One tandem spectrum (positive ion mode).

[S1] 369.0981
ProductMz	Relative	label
192.0576	8.80
228.0367	9.93
248.0478	7.90
257.0840	7.67
259.2206	9.25
262.0605	13.55
279.0723	9.48
287.0423	13.55
288.0406	15.12
289.0455	7.67
291.0608	9.93
293.0573	11.51
319.0587	45.36	C19H11O5+ loss of CH6O2
320.0625	11.74
323.0934	14.44	C19H15O5+ loss of CH2O2
325.0980	7.45
348.7295	7.67
350.8298	8.12
351.0455	9.48
351.0869	100.00	C20H15O6+ loss of H2O
352.0910	23.02
367.2629	7.90
Annotation: The ion is C20H17O7+. Retention time: 3.3 min.

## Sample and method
Species: Homo sapiens
Acquired on: impact
Preparation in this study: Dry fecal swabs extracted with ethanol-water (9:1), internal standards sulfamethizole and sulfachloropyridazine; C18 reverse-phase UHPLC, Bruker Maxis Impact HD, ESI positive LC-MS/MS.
This injection: clinical group: healthy; method: C18 reverse phase, ESI positive, Maxis Impact HD; extract: ethanol-water (9:1); material: feces; time: day 6
Project: Malawi Legume Study
Tags: Stool, metabolomics
